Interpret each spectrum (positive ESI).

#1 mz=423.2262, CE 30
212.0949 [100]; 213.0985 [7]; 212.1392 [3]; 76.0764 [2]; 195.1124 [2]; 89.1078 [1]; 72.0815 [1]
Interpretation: No confident match or formula. Retention 12.5 min.

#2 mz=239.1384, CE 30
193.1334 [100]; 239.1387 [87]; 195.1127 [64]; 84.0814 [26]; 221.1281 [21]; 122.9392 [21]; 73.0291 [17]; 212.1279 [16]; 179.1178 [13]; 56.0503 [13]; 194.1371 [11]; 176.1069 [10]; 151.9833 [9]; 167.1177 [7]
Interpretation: Ion formula probably C12H19N2O3+. Retention 12.5 min.
Peaks: m/z 56.0503 C3H6N+ | m/z 73.0291 C3H5O2+ | m/z 84.0814 C5H10N+ | m/z 167.1177 C9H15N2O+ (loss of C3H4O2) | m/z 176.1069 C11H14NO+ (loss of CH5NO2) | m/z 179.1178 C10H15N2O+ (loss of C2H4O2) | m/z 193.1334 C11H17N2O+ (loss of CH2O2) | m/z 195.1127 C10H15N2O2+ (loss of C2H4O) | m/z 212.1279 C11H18NO3+ (loss of HCN) | m/z 221.1281 C12H17N2O2+ (loss of H2O) | m/z 239.1387 C12H19N2O3+ (precursor)

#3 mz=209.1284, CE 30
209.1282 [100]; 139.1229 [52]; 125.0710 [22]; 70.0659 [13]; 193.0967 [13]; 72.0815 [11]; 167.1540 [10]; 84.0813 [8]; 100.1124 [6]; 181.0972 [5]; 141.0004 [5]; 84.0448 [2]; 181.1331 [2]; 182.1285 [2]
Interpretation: Ion formula probably C11H17N2O2+. Retention 12.5 min.
Peaks: m/z 70.0659 C4H8N+ | m/z 72.0815 C4H10N+ | m/z 84.0448 C4H6NO+ | m/z 84.0813 C5H10N+ | m/z 100.1124 C6H14N+ | m/z 125.0710 C6H9N2O+ (loss of C5H8O) | m/z 139.1229 C8H15N2+ (loss of C3H2O2) | m/z 181.0972 C9H13N2O2+ (loss of C2H4) | m/z 181.1331 C10H17N2O+ (loss of CO) | m/z 193.0967 C10H13N2O2+ (loss of CH4) | m/z 209.1282 C11H17N2O2+ (precursor)

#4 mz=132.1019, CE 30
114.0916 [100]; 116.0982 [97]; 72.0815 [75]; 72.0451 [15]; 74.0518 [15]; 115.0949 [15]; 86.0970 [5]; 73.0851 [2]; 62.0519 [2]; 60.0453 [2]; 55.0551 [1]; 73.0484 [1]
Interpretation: Ion C6H14NO2+, likely [M+H]+ of C6H13NO2; structure open. Retention 12.6 min.
Peaks: m/z 72.0451 C3H6NO+ (loss of C3H8O) | m/z 72.0815 C4H10N+ (loss of C2H4O2) | m/z 86.0970 C5H12N+ (loss of CH2O2) | m/z 114.0916 C6H12NO+ (loss of H2O)

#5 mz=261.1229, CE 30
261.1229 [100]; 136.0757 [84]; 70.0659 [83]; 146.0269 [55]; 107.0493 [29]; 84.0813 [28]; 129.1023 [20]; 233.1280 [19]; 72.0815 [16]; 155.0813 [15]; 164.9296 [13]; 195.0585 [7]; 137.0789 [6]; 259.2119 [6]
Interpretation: [M+H]+ of C14H16N2O3: cyclo(tyrosyl-prolyl), O=C1NC(Cc2ccc(O)cc2)C(=O)N2CCCC12, or an isomer much like it. Likely class: Carboxylic acids and derivatives. Retention 12.6 min.
Chance of each structure for C14H16N2O3 [M+H]+: cyclo(tyrosyl-prolyl), O=C1NC(Cc2ccc(O)cc2)C(=O)N2CCCC12, p=0.15 | other, p=0.85
Peaks: m/z 70.0659 C4H8N+ | m/z 72.0815 C4H10N+ | m/z 84.0813 C5H10N+ | m/z 107.0493 C7H7O+ | m/z 129.1023 C6H13N2O+ | m/z 136.0757 C8H10NO+ | m/z 155.0813 C7H11N2O2+ | m/z 233.1280 C13H17N2O2+ (loss of CO) | m/z 261.1229 C14H17N2O3+ (precursor)

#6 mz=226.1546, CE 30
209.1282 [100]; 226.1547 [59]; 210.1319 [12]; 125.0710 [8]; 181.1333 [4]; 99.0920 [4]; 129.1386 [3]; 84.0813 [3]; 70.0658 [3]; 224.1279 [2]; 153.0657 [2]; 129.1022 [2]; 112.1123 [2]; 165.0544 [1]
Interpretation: Ion C11H20N3O2+, likely [M+H]+ of C11H19N3O2; structure open. Likely class: Carboxylic acids and derivatives. Retention 12.6 min.
Chance of each structure for C11H19N3O2 [M+H]+: NCCCCC1NC(=O)C2CCCN2C1=O, p=0.40 | other, p=0.60
Peaks: m/z 125.0710 C6H9N2O+ | m/z 181.1333 C10H17N2O+ (loss of CH3NO) | m/z 209.1282 C11H17N2O2+ (loss of NH3) | m/z 226.1547 C11H20N3O2+ (precursor)

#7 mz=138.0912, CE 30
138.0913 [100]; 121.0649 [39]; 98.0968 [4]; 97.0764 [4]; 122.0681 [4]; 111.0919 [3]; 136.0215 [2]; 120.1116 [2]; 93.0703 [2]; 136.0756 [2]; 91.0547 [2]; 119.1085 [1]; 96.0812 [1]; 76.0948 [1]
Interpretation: Composition C8H12NO+; not identified further. Retention 12.6 min.
Chance of each structure for C8H11NO [M+H]+: Tyramine, NCCc1ccc(O)cc1, p=0.29 | other, p=0.71
Peaks: m/z 93.0703 C7H9+ (loss of CH3NO) | m/z 121.0649 C8H9O+ (loss of NH3) | m/z 138.0913 C8H12NO+ (precursor)

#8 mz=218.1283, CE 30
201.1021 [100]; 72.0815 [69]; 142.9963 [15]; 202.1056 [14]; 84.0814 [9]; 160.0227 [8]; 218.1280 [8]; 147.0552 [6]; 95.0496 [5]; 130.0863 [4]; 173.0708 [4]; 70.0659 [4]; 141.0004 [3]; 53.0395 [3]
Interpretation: Ion C12H16N3O+, likely [M+H]+ of C12H15N3O; structure open. Retention 12.6 min.
Chance of each structure for C12H15N3O [M+H]+: 3-(4-aminobutyl)quinazolin-4-one, NCCCCn1cnc2ccccc2c1=O, p=0.12 | N-(4-aminobutyl)-4-cyanobenzamide, N#Cc1ccc(C(=O)NCCCCN)cc1 (in silico), p=0.04 | other, p=0.84
Peaks: m/z 72.0815 C4H10N+ | m/z 84.0814 C5H10N+ | m/z 95.0496 C6H7O+ | m/z 147.0552 C8H7N2O+ (loss of C4H9N) | m/z 201.1021 C12H13N2O+ (loss of NH3) | m/z 218.1280 C12H16N3O+ (precursor)

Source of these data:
Source: Mus musculus gut microbiota
Acquired on: Thermo Q Exactive Orbitrap
Run details: material: culture medium of fecal microbiota; dose: 4 g/L; time: 24 h; treatment: 13C-cellulose; method: HILIC positive mode; matrix: Media
Study: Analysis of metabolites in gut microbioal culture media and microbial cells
